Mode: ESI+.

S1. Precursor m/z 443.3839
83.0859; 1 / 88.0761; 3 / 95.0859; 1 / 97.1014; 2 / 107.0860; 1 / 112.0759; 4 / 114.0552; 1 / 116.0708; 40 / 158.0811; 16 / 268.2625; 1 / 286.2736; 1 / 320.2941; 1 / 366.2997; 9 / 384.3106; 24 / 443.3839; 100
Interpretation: Level 4: C25H50N2O4 | [M+H]+. tR 4.8 min.

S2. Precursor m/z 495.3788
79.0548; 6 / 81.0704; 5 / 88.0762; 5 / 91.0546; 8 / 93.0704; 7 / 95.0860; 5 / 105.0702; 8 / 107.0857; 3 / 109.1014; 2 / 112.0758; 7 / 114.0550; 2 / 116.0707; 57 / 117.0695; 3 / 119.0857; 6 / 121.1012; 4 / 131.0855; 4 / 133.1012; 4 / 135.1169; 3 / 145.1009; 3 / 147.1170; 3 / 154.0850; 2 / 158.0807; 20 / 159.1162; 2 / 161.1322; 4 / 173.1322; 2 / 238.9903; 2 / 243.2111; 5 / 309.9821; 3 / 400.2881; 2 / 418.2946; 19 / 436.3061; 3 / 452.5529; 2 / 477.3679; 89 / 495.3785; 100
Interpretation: Best ion formula, uncertain: C28H51N2O5+. Confidence 0.62. tR 4.2 min.

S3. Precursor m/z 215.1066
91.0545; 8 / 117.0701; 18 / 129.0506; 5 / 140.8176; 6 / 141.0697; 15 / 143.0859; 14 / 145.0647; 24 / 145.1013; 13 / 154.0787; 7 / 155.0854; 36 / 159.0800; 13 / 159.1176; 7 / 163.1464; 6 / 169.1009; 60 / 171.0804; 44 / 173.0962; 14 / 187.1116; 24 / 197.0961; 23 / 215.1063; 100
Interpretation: Composition C14H15O2+; not identified further. Confidence 1.00. tR 5.7 min.

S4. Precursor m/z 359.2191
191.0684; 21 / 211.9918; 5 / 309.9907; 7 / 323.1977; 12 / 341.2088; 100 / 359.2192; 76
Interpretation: Composition C20H32NaO4+; not identified further. Confidence 0.98. tR 5.1 min.

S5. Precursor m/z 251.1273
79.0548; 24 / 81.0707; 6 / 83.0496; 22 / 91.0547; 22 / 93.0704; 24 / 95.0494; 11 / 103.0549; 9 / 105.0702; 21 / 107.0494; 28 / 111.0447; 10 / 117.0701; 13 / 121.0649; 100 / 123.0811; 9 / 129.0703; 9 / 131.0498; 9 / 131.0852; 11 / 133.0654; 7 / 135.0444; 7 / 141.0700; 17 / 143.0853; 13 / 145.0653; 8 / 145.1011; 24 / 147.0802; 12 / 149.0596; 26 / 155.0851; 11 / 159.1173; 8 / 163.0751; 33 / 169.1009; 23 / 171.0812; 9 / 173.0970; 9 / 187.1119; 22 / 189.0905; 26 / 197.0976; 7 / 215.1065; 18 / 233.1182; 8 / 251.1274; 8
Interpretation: Composition C14H19O4+; not identified further. Confidence 0.99. tR 4.4 min.

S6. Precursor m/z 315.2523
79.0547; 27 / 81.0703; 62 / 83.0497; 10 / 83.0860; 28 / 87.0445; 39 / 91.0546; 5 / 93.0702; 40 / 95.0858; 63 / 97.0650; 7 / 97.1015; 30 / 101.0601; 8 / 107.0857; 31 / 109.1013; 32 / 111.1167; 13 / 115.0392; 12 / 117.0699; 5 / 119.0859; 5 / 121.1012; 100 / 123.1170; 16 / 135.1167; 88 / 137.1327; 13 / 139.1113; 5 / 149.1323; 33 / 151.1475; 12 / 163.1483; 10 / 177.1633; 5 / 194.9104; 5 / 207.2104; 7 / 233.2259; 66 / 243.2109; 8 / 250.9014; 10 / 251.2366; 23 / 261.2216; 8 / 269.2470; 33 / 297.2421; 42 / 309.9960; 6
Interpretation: Likely formula C18H34O4 ([M+H]+, ion C18H35O4+). Confidence 0.96. tR 6.1 min.

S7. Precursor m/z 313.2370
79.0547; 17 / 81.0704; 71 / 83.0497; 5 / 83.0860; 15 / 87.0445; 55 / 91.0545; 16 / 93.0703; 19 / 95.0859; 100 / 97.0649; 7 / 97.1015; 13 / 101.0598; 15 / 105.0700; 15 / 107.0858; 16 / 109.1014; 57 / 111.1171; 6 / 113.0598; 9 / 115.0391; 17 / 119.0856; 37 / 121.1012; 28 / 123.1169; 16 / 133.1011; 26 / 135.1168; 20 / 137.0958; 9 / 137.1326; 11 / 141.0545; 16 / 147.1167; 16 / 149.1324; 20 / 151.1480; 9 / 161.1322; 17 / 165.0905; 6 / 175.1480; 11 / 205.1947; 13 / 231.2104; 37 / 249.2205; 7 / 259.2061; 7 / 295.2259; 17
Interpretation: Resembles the [M+H-H2O]+ spectrum of a known compound (C=CCCCCCCCCCC=CC(O)CC(O)CO, m/z 267.2319); the precursor differs by +CH2O2. Ion formula C18H33O4+. The formula is firmer than the structure. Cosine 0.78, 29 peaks. tR 5.6 min.

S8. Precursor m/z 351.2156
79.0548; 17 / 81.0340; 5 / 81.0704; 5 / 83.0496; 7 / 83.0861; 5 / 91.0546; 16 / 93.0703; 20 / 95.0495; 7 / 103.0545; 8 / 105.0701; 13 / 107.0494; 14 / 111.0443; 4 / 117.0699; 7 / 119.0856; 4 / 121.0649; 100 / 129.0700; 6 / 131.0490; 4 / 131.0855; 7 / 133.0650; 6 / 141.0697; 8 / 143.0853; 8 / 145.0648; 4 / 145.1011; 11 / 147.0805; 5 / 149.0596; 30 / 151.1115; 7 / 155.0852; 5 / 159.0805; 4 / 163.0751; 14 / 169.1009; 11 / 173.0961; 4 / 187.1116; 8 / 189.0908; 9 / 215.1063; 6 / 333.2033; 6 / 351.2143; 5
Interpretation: Composition C20H31O5+; not identified further. Confidence 1.00. tR 4.6 min.

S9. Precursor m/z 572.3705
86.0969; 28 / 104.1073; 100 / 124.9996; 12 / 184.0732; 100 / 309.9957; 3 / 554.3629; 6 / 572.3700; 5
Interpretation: LPC 22:4, C30H54NO7P, [M+H]+; lysophosphatidylcholine by its class-specific fragments. tR 6.1 min.

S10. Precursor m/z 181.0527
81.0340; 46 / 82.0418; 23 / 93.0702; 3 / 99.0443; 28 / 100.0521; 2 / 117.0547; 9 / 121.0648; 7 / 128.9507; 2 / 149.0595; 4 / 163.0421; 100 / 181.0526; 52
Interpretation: Best ion formula, uncertain: C6H13O4S+. This ion alone may not settle the call. Confidence 0.63. tR 0.8 min.

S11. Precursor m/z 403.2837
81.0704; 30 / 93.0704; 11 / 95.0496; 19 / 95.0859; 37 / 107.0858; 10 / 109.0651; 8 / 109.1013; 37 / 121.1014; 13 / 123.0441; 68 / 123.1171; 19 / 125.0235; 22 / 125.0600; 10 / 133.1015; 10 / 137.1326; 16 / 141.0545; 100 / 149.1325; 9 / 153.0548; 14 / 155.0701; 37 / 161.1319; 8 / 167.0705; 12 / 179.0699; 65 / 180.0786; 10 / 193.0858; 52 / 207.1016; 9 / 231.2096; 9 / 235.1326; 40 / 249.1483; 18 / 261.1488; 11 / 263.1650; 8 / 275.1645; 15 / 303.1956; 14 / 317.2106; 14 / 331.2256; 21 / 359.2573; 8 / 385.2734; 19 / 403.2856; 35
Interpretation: Composition C25H39O4+; not identified further. Confidence 0.98. tR 6.1 min.

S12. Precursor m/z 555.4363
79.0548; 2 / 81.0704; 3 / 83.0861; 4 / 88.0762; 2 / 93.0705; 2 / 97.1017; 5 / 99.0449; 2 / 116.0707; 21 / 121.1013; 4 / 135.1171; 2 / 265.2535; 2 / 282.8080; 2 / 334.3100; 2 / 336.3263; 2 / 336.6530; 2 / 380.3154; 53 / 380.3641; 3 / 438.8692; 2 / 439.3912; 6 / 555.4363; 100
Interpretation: Composition C31H59N2O6+; not identified further. Likely class: Carboxylic acids and derivatives. Confidence 0.93. tR 5.3 min.

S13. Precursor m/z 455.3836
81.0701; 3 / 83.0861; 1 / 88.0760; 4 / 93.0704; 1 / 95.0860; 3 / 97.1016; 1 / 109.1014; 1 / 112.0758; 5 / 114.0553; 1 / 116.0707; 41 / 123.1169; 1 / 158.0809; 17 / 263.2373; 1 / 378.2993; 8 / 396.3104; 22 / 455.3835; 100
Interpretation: Composition C26H51N2O4+; not identified further. Likely class: Carboxylic acids and derivatives. Confidence 1.00. tR 4.7 min.

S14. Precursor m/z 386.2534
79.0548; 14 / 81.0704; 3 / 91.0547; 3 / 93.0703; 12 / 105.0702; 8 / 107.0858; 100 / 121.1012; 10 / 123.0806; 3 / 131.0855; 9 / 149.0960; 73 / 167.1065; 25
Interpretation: Composition C20H36NO6+; not identified further. This ion alone may not settle the call. Confidence 0.97. tR 4.0 min.

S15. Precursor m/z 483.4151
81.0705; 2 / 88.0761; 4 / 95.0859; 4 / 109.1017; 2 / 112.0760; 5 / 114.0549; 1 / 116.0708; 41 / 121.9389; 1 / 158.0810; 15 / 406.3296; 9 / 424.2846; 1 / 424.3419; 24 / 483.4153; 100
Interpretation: Best ion formula, uncertain: C28H55N2O4+. Likely class: Carboxylic acids and derivatives. Confidence 0.70. tR 5.1 min.

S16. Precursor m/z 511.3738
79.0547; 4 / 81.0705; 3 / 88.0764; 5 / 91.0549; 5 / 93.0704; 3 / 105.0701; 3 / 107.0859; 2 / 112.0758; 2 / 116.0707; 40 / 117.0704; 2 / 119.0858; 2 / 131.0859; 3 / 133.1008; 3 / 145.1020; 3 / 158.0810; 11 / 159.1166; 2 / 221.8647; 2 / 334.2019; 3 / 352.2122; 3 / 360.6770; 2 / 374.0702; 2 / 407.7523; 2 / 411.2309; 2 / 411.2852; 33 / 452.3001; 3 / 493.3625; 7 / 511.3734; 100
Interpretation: Best ion formula, uncertain: C28H51N2O6+. Confidence 0.67. tR 4.9 min.

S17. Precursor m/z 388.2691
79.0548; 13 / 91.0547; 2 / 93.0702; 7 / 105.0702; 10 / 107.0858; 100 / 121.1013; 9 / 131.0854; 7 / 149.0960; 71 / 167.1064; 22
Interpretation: Best ion formula, uncertain: C20H38NO6+. Confidence 0.88. tR 4.1 min.

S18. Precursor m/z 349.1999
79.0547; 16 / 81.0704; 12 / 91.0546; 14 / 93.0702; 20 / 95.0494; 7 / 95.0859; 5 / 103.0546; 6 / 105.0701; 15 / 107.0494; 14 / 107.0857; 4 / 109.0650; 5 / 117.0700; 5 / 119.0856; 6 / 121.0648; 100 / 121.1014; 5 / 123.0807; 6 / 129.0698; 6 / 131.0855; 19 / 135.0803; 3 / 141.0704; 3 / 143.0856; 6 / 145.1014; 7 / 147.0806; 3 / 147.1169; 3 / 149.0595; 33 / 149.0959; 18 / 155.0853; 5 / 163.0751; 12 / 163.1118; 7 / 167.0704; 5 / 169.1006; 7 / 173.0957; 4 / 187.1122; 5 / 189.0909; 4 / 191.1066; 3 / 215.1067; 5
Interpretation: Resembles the [M+H]+ spectrum of Corticosterone (CC12CCC(=O)C=C1CCC1C2C(O)CC2(C)C(C(=O)CO)CCC12, m/z 347.2217); the precursor differs by +O -CH2. Formula C20H28O5, [M+H]+. The scaffold is a hypothesis. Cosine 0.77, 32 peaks. tR 6.4 min.

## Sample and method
Species: Stachytarpheta cayennensis
Acquired on: Q Exactive
Preparation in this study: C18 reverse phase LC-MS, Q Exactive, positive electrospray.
Sample metadata: extract: methanol-water (4:1); material: plant; method: C18 reverse phase, positive mode, Q Exactive; latitude and longitude as deposited: 21.65 N, 158.07 W
Dataset: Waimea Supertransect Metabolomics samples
